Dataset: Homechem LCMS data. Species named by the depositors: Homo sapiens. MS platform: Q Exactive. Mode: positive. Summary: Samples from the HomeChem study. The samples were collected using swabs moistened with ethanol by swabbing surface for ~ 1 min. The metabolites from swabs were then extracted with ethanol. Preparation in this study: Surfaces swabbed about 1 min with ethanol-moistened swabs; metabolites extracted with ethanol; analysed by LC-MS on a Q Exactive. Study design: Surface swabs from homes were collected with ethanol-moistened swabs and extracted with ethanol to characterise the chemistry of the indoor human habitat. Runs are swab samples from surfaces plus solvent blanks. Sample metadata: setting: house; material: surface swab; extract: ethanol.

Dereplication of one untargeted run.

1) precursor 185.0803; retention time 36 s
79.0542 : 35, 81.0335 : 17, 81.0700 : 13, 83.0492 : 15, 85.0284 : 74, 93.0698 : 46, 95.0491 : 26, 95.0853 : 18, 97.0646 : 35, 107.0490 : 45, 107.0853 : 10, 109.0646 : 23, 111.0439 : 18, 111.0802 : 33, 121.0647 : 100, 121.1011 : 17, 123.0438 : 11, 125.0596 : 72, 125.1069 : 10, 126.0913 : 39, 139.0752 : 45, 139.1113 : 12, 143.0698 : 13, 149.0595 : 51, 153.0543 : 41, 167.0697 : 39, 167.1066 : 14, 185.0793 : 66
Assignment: The ion is C9H13O4+. (p = 1.00).
Fragment ions: 79.0542 C6H7+ (loss of C3H6O4); 81.0335 C5H5O+ (loss of C4H8O3); 81.0700 C6H9+ (loss of C3H4O4); 83.0492 C5H7O+ (loss of C4H6O3); 85.0284 C4H5O2+ (loss of C5H8O2); 93.0698 C7H9+ (loss of C2H4O4); 95.0491 C6H7O+ (loss of C3H6O3); 95.0853 C7H11+ (loss of C2H2O4); 97.0646 C6H9O+ (loss of C3H4O3); 107.0490 C7H7O+ (loss of C2H6O3); 107.0853 C8H11+ (loss of CH2O4); 109.0646 C7H9O+ (loss of C2H4O3); 111.0439 C6H7O2+ (loss of C3H6O2); 111.0802 C7H11O+ (loss of C2H2O3); 121.0647 C8H9O+ (loss of CH2O2 + H2O); 123.0438 C7H7O2+ (loss of C2H6O2); 125.0596 C7H9O2+ (loss of C2H4O2); 139.0752 C8H11O2+ (loss of CH2O2); 143.0698 C7H11O3+ (loss of C2H2O); 149.0595 C9H9O2+ (loss of 2 H2O); 153.0543 C8H9O3+ (loss of CH4O); 167.0697 C9H11O3+ (loss of H2O); 185.0793 C9H13O4+ (precursor)

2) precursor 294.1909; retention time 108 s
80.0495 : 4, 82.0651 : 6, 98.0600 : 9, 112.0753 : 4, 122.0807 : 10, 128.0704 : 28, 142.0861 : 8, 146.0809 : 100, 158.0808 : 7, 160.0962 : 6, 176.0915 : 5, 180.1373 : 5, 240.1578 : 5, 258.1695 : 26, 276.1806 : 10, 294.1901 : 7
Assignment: The ion is C13H28NO6+. (p = 1.00).
Fragment ions: 80.0495 C5H6N+; 82.0651 C5H8N+; 98.0600 C5H8NO+ (loss of C8H20O5); 112.0753 C6H10NO+ (loss of C7H18O5); 122.0807 C4H12NO3+ (loss of C9H16O3); 128.0704 C6H10NO2+ (loss of C7H18O4); 142.0861 C7H12NO2+ (loss of C6H16O4); 146.0809 C6H12NO3+ (loss of C7H16O3); 158.0808 C7H12NO3+ (loss of C6H16O3); 160.0962 C7H14NO3+ (loss of C6H14O3); 176.0915 C7H14NO4+ (loss of C6H14O2); 180.1373 C11H18NO+ (loss of C2H10O5); 258.1695 C13H24NO4+ (loss of 2 H2O); 276.1806 C13H26NO5+ (loss of H2O); 294.1901 C13H28NO6+ (precursor)

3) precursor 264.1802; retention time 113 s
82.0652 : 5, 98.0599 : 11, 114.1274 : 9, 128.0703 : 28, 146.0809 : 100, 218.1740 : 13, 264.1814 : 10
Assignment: Ion C12H26NO5+, likely [M+H]+ of C12H25NO5; structure open. (p = 0.94).
Fragment ions: 82.0652 C5H8N+ (loss of C7H18O5); 98.0599 C5H8NO+ (loss of C7H18O4); 114.1274 C7H16N+ (loss of C5H10O5); 128.0703 C6H10NO2+ (loss of C6H16O3); 146.0809 C6H12NO3+ (loss of C6H14O2); 218.1740 C11H24NO3+ (loss of CH2O2); 264.1814 C12H26NO5+ (precursor)

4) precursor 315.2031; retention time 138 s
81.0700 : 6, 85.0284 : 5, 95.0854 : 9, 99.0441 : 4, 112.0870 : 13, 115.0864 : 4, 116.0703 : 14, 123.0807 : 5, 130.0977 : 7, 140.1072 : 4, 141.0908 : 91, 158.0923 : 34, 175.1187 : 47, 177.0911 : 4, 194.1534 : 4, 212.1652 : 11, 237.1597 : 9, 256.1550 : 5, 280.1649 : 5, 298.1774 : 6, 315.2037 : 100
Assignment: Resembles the [M+H]+ spectrum of a known compound (CCCC=CC(=O)NC(CCCNC(=N)N)C(=O)O, m/z 271.1765); the precursor differs by +C2H4O. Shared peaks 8, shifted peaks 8. So [M+H]+ of C14H26N4O4. The link is tentative.
Fragment ions: 112.0870 C5H10N3+; 115.0864 C5H11N2O+; 116.0703 C5H10NO2+ (loss of C9H17N3O2); 130.0977 C5H12N3O+ (loss of C9H15NO3); 141.0908 C8H13O2+ (loss of C6H14N4O2); 158.0923 C6H12N3O2+ (loss of C8H15NO2); 175.1187 C6H15N4O2+ (loss of C8H12O2); 212.1652 C12H22NO2+ (loss of C2H5N3O2); 237.1597 C13H21N2O2+ (loss of CH6N2O2); 256.1550 C13H22NO4+ (loss of CH5N3); 315.2037 C14H27N4O4+ (precursor)

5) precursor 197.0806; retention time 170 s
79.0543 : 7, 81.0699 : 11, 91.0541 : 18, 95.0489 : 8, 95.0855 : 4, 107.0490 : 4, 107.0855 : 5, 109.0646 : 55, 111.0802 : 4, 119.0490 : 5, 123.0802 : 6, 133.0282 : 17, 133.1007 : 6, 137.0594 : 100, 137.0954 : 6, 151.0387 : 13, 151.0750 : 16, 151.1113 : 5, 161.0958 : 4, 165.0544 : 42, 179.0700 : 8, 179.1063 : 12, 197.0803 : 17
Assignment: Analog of 1-(2,4-dihydroxy-5-methylphenyl)-2-(4-methylphenoxy)ethanone (Cc1ccc(OCC(=O)c2cc(C)c(O)cc2O)cc1); mass difference -76.0313, -C6H4. (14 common, 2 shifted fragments) Likely C10H12O4, observed as [M+H]+. Treat the relationship as a lead only.
Fragment ions: 79.0543 C6H7+ (loss of C4H6O4); 81.0699 C6H9+ (loss of C4H4O4); 91.0541 C7H7+ (loss of C3H6O4); 95.0489 C6H7O+ (loss of C4H6O3); 107.0490 C7H7O+ (loss of C3H6O3); 109.0646 C7H9O+ (loss of C3H4O3); 119.0490 C8H7O+ (loss of C2H6O3); 137.0594 C8H9O2+ (loss of C2H4O2); 151.0387 C8H7O3+ (loss of C2H6O); 151.0750 C9H11O2+ (loss of CH2O2); 165.0544 C9H9O3+ (loss of CH4O); 179.0700 C10H11O3+ (loss of H2O); 197.0803 C10H13O4+ (precursor)

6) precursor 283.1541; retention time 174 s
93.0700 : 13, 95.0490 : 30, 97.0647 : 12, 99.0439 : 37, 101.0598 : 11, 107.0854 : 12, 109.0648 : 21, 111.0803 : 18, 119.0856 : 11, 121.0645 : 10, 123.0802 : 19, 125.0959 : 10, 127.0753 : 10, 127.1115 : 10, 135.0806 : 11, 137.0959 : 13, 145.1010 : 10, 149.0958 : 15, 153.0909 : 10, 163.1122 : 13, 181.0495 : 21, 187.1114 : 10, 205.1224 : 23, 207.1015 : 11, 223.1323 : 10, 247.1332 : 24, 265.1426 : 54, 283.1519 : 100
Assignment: Unknown.

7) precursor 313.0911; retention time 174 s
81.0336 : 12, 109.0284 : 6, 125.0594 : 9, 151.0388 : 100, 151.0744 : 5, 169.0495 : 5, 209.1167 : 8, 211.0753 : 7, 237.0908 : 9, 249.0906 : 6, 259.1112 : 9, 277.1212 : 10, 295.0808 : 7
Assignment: Best ion formula, uncertain: C14H17O8+. (p = 0.88).
Fragment ions: 81.0336 C5H5O+; 109.0284 C6H5O2+; 125.0594 C7H9O2+ (loss of C7H8O6); 151.0388 C8H7O3+ (loss of C6H10O5); 151.0744 C9H11O2+ (loss of C5H6O6); 169.0495 C8H9O4+ (loss of C6H8O4); 295.0808 C14H15O7+ (loss of H2O)

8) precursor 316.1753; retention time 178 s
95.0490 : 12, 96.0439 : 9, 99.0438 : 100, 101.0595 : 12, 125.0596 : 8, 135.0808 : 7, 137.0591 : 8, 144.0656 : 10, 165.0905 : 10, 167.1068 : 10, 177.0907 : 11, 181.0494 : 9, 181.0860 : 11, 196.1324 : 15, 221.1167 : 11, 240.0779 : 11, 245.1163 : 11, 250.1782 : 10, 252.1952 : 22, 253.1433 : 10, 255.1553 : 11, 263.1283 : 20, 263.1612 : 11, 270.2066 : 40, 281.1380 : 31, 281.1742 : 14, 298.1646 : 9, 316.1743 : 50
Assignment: Ion C15H26NO6+, likely [M+NH4]+ of C15H22O6; structure open. (p = 0.92).
Fragment ions: 95.0490 C6H7O+; 99.0438 C5H7O2+; 101.0595 C5H9O2+; 125.0596 C7H9O2+ (loss of C8H17NO4); 137.0591 C8H9O2+ (loss of C7H17NO4); 165.0905 C10H13O2+ (loss of C5H13NO4); 167.1068 C10H15O2+ (loss of C5H11NO4); 181.0860 C10H13O3+ (loss of C5H13NO3); 196.1324 C11H18NO2+ (loss of C4H8O4); 221.1167 C13H17O3+ (loss of C2H9NO3); 245.1163 C15H17O3+ (loss of H9NO3); 253.1433 C14H21O4+ (loss of CH5NO2); 263.1283 C15H19O4+ (loss of 2 H2O + NH3); 281.1380 C15H21O5+ (loss of H2O + NH3); 298.1646 C15H24NO5+ (loss of H2O); 316.1743 C15H26NO6+ (precursor)

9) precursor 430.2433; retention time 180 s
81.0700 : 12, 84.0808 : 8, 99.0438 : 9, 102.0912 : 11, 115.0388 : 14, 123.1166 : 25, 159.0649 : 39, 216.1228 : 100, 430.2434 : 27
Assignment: The ion is C21H36NO8+. Class: Carboxylic acids and derivatives. (p = 0.99).
Fragment ions: 81.0700 C6H9+; 84.0808 C5H10N+; 99.0438 C5H7O2+; 102.0912 C5H12NO+; 115.0388 C5H7O3+; 123.1166 C9H15+; 159.0649 C7H11O4+; 216.1228 C10H18NO4+; 430.2434 C21H36NO8+ (precursor)

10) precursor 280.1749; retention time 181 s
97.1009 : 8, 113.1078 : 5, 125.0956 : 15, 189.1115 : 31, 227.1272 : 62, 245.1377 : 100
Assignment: The ion is C12H26NO6+. Class: Hydroxy acids and derivatives. (p = 1.00).
Fragment ions: 97.1009 C7H13+ (loss of C5H13NO6); 189.1115 C9H17O4+ (loss of C3H9NO2); 227.1272 C12H19O4+ (loss of 2 H2O + NH3); 245.1377 C12H21O5+ (loss of H2O + NH3)

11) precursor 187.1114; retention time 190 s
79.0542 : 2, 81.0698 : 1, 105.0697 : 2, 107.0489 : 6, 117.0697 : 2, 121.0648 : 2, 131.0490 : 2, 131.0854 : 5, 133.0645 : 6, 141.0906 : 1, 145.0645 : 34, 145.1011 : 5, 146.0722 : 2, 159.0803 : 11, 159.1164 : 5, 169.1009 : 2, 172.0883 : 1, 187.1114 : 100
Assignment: The ion is C13H15O+. (p = 0.99).
Fragment ions: 79.0542 C6H7+ (loss of C7H8O); 81.0698 C6H9+ (loss of C7H6O); 105.0697 C8H9+ (loss of C5H6O); 107.0489 C7H7O+ (loss of C6H8); 117.0697 C9H9+ (loss of C4H6O); 121.0648 C8H9O+ (loss of C5H6); 131.0490 C9H7O+ (loss of C4H8); 131.0854 C10H11+ (loss of C3H4O); 133.0645 C9H9O+ (loss of C4H6); 145.0645 C10H9O+ (loss of C3H6); 145.1011 C11H13+ (loss of C2H2O); 159.0803 C11H11O+ (loss of C2H4); 159.1164 C12H15+ (loss of CO); 169.1009 C13H13+ (loss of H2O); 187.1114 C13H15O+ (precursor)

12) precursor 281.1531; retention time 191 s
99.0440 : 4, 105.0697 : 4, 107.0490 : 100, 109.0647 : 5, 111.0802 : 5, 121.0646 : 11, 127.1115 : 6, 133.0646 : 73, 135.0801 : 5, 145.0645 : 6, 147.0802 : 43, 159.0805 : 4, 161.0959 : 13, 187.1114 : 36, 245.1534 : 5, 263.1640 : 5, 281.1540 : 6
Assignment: The ion is C19H21O2+. (p = 0.98).
Fragment ions: 99.0440 C5H7O2+ (loss of C14H14); 105.0697 C8H9+ (loss of C11H12O2); 107.0490 C7H7O+ (loss of C12H14O); 109.0647 C7H9O+ (loss of C12H12O); 111.0802 C7H11O+ (loss of C12H10O); 121.0646 C8H9O+ (loss of C11H12O); 127.1115 C8H15O+ (loss of C11H6O); 133.0646 C9H9O+ (loss of C10H12O); 145.0645 C10H9O+ (loss of C9H12O); 147.0802 C10H11O+ (loss of C9H10O); 159.0805 C11H11O+ (loss of C8H10O); 161.0959 C11H13O+ (loss of C8H8O); 187.1114 C13H15O+ (loss of C6H6O); 281.1540 C19H21O2+ (precursor)

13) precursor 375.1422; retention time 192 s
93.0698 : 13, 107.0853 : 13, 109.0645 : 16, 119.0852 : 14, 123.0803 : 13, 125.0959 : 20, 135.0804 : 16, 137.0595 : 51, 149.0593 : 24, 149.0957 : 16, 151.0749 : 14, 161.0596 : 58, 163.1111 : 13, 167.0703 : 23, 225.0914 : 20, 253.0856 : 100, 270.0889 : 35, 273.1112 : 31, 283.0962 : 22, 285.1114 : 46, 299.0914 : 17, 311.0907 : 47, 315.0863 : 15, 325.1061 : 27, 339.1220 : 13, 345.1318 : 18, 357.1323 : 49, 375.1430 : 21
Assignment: The ion is C20H23O7+. (p = 0.99).
Fragment ions: 93.0698 C7H9+; 107.0853 C8H11+; 109.0645 C7H9O+; 119.0852 C9H11+; 137.0595 C8H9O2+; 149.0593 C9H9O2+; 149.0957 C10H13O+; 151.0749 C9H11O2+; 161.0596 C10H9O2+; 163.1111 C11H15O+; 167.0703 C9H11O3+; 225.0914 C15H13O2+ (loss of C5H10O5); 253.0856 C16H13O3+ (loss of C4H10O4); 270.0889 C16H14O4+•; 273.1112 C16H17O4+ (loss of C4H6O3); 283.0962 C17H15O4+ (loss of C3H8O3); 285.1114 C17H17O4+ (loss of C3H6O3); 299.0914 C17H15O5+ (loss of C3H8O2); 311.0907 C18H15O5+ (loss of C2H8O2); 315.0863 C17H15O6+ (loss of C3H8O); 325.1061 C19H17O5+ (loss of CH6O2); 339.1220 C20H19O5+ (loss of 2 H2O); 345.1318 C19H21O6+ (loss of CH2O); 357.1323 C20H21O6+ (loss of H2O); 375.1430 C20H23O7+ (precursor)

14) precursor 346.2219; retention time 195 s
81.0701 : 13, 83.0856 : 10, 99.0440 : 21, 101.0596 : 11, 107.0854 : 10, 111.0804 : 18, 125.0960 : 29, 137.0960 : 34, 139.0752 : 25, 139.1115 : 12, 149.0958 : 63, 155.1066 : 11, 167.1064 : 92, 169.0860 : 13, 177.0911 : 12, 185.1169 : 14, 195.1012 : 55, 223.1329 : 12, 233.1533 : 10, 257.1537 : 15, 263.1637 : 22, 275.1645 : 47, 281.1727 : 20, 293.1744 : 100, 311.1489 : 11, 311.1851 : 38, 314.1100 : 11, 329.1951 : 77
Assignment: Ion C17H32NO6+, likely [M+NH4]+ of C17H28O6; structure open. (p = 0.98).
Fragment ions: 81.0701 C6H9+; 83.0856 C6H11+; 99.0440 C5H7O2+; 101.0596 C5H9O2+; 107.0854 C8H11+; 111.0804 C7H11O+; 137.0960 C9H13O+; 139.0752 C8H11O2+; 139.1115 C9H15O+; 149.0958 C10H13O+ (loss of C7H19NO5); 155.1066 C9H15O2+ (loss of C8H17NO4); 167.1064 C10H15O2+ (loss of C7H17NO4); 169.0860 C9H13O3+ (loss of C8H19NO3); 177.0911 C11H13O2+ (loss of C6H19NO4); 185.1169 C10H17O3+ (loss of C7H15NO3); 233.1533 C15H21O2+ (loss of C2H11NO4); 257.1537 C17H21O2+ (loss of H11NO4); 263.1637 C16H23O3+ (loss of CH9NO3); 275.1645 C17H23O3+ (loss of H9NO3); 293.1744 C17H25O4+ (loss of 2 H2O + NH3); 311.1851 C17H27O5+ (loss of H2O + NH3); 329.1951 C17H29O6+ (loss of NH3)

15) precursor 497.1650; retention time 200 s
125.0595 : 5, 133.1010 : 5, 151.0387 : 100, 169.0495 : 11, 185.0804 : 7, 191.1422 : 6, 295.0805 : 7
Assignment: The ion is C23H29O12+. Class: Tannins. (p = 1.00).
Fragment ions: 125.0595 C7H9O2+; 133.1010 C10H13+; 151.0387 C8H7O3+; 169.0495 C8H9O4+; 185.0804 C9H13O4+; 191.1422 C13H19O+; 295.0805 C14H15O7+

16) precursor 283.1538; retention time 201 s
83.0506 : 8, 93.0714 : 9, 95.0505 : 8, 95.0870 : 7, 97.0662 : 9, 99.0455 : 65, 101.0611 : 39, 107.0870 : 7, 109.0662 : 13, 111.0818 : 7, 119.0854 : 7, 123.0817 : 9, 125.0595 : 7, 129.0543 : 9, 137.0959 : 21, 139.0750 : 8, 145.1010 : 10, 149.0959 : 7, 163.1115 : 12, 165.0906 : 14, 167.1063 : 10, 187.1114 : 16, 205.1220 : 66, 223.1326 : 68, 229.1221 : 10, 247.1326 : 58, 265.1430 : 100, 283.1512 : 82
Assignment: No annotation.

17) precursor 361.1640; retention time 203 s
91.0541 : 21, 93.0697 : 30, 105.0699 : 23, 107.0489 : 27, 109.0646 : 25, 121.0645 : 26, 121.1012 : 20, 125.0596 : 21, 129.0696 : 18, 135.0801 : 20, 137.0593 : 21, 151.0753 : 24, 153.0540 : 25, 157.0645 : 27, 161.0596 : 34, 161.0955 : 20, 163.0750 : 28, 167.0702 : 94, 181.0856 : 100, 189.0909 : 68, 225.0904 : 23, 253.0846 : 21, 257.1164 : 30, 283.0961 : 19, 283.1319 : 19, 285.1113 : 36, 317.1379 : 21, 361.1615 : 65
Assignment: Unassigned.

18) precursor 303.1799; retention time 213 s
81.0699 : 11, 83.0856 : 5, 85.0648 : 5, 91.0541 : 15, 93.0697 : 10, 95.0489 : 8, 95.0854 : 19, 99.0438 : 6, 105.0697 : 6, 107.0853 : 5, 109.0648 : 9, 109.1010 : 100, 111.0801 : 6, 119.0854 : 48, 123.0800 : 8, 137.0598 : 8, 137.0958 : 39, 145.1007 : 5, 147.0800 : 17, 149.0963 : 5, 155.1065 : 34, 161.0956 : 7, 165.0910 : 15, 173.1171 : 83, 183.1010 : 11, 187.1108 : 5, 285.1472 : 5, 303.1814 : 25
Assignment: Ion C15H27O6+, likely [M+H]+ of C15H26O6; structure open. (p = 0.94).
Fragment ions: 81.0699 C6H9+; 83.0856 C6H11+; 85.0648 C5H9O+; 91.0541 C7H7+; 93.0697 C7H9+; 95.0489 C6H7O+; 95.0854 C7H11+; 99.0438 C5H7O2+; 105.0697 C8H9+ (loss of C7H18O6); 107.0853 C8H11+ (loss of C7H16O6); 109.0648 C7H9O+ (loss of C8H18O5); 109.1010 C8H13+ (loss of C7H14O6); 111.0801 C7H11O+ (loss of C8H16O5); 119.0854 C9H11+ (loss of C6H16O6); 137.0598 C8H9O2+ (loss of C7H18O4); 137.0958 C9H13O+ (loss of C6H14O5); 145.1007 C11H13+ (loss of C4H14O6); 147.0800 C10H11O+ (loss of C5H16O5); 149.0963 C10H13O+ (loss of C5H14O5); 155.1065 C9H15O2+ (loss of C6H12O4); 161.0956 C11H13O+ (loss of C4H14O5); 165.0910 C10H13O2+ (loss of C5H14O4); 173.1171 C9H17O3+ (loss of C6H10O3); 183.1010 C10H15O3+ (loss of C5H12O3); 187.1108 C13H15O+ (loss of C2H12O5); 303.1814 C15H27O6+ (precursor)

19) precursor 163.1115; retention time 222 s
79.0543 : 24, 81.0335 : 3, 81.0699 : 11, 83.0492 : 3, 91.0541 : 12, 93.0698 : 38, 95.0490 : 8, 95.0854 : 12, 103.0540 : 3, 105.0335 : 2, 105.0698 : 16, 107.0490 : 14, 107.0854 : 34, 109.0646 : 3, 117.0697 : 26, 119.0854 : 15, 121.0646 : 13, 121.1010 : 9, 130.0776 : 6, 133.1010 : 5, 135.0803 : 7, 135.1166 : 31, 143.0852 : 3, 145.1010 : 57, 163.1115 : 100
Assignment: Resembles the [M+H-2H2O]+ spectrum of Dihydrojasmonic Acid (CCCCCC1C(=O)CCC1CC(=O)O, m/z 177.1274); the precursor differs by -CH2. 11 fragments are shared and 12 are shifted. Ion formula C11H15O+. The scaffold is a hypothesis.
Fragment ions: 79.0543 C6H7+ (loss of C5H8O); 81.0335 C5H5O+ (loss of C6H10); 81.0699 C6H9+ (loss of C5H6O); 83.0492 C5H7O+ (loss of C6H8); 91.0541 C7H7+ (loss of C4H8O); 93.0698 C7H9+ (loss of C4H6O); 95.0490 C6H7O+ (loss of C5H8); 95.0854 C7H11+ (loss of C4H4O); 103.0540 C8H7+ (loss of C3H8O); 105.0698 C8H9+ (loss of C3H6O); 107.0490 C7H7O+ (loss of C4H8); 107.0854 C8H11+ (loss of C3H4O); 109.0646 C7H9O+ (loss of C4H6); 117.0697 C9H9+ (loss of C2H6O); 119.0854 C9H11+ (loss of C2H4O); 121.0646 C8H9O+ (loss of C3H6); 133.1010 C10H13+ (loss of CH2O); 135.1166 C10H15+ (loss of CO); 145.1010 C11H13+ (loss of H2O); 163.1115 C11H15O+ (precursor)

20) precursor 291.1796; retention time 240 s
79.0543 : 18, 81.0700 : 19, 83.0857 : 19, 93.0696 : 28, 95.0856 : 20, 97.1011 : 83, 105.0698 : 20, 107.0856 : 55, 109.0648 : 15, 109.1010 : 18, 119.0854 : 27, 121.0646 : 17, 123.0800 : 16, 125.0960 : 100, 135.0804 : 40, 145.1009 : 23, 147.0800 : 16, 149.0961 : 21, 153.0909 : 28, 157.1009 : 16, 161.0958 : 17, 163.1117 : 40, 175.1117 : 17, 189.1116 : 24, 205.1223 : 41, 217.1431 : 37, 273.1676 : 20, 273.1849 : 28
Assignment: Ion C14H27O6+, likely [M+H]+ of C14H26O6; structure open. (p = 0.99).
Fragment ions: 79.0543 C6H7+; 81.0700 C6H9+; 83.0857 C6H11+; 93.0696 C7H9+ (loss of C7H18O6); 95.0856 C7H11+ (loss of C7H16O6); 97.1011 C7H13+ (loss of C7H14O6); 105.0698 C8H9+ (loss of C6H18O6); 107.0856 C8H11+ (loss of C6H16O6); 109.0648 C7H9O+ (loss of C7H18O5); 109.1010 C8H13+ (loss of C6H14O6); 119.0854 C9H11+ (loss of C5H16O6); 121.0646 C8H9O+ (loss of C6H18O5); 145.1009 C11H13+ (loss of C3H14O6); 147.0800 C10H11O+ (loss of C4H16O5); 149.0961 C10H13O+ (loss of C4H14O5); 153.0909 C9H13O2+ (loss of C5H14O4); 157.1009 C12H13+ (loss of C2H14O6); 161.0958 C11H13O+ (loss of C3H14O5); 163.1117 C11H15O+ (loss of C3H12O5); 175.1117 C12H15O+ (loss of C2H12O5); 189.1116 C9H17O4+ (loss of C5H10O2); 205.1223 C13H17O2+ (loss of CH10O4); 217.1431 C11H21O4+ (loss of C3H6O2)

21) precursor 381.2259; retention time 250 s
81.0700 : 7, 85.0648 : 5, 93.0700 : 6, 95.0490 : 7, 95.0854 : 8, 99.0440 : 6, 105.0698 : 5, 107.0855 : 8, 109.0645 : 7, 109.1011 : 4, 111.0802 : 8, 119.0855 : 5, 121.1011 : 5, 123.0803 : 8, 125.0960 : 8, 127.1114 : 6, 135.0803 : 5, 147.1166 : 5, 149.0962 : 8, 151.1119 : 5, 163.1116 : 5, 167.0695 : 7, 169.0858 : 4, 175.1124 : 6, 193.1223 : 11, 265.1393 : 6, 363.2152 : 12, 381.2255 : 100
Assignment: Formula only (level 4): ion C21H33O6+; adduct uncertain.
Fragment ions: 81.0700 C6H9+; 85.0648 C5H9O+; 93.0700 C7H9+; 95.0490 C6H7O+; 95.0854 C7H11+; 99.0440 C5H7O2+; 105.0698 C8H9+; 107.0855 C8H11+; 109.0645 C7H9O+; 109.1011 C8H13+; 111.0802 C7H11O+; 119.0855 C9H11+; 127.1114 C8H15O+; 147.1166 C11H15+; 149.0962 C10H13O+; 151.1119 C10H15O+; 163.1116 C11H15O+; 167.0695 C9H11O3+; 169.0858 C9H13O3+; 175.1124 C12H15O+; 193.1223 C12H17O2+ (loss of C9H16O4); 363.2152 C21H31O5+ (loss of H2O); 381.2255 C21H33O6+ (precursor)

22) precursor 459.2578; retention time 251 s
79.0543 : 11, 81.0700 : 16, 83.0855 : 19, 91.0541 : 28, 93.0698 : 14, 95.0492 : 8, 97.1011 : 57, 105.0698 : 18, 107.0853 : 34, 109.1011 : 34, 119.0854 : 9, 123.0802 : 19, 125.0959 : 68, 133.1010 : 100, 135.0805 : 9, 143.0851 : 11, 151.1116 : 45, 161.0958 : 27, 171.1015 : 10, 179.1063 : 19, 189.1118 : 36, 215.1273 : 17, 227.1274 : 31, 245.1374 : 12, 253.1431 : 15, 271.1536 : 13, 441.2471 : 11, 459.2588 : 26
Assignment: Best ion formula, uncertain: C23H39O9+. (p = 0.83).
Fragment ions: 79.0543 C6H7+; 81.0700 C6H9+; 83.0855 C6H11+; 91.0541 C7H7+; 93.0698 C7H9+; 95.0492 C6H7O+; 97.1011 C7H13+; 105.0698 C8H9+; 107.0853 C8H11+; 109.1011 C8H13+; 119.0854 C9H11+; 133.1010 C10H13+; 143.0851 C11H11+; 151.1116 C10H15O+; 161.0958 C11H13O+; 171.1015 C9H15O3+; 179.1063 C11H15O2+; 189.1118 C9H17O4+; 215.1273 C11H19O4+; 227.1274 C12H19O4+; 245.1374 C12H21O5+; 253.1431 C14H21O4+; 271.1536 C14H23O5+ (loss of C9H16O4); 441.2471 C23H37O8+ (loss of H2O); 459.2588 C23H39O9+ (precursor)
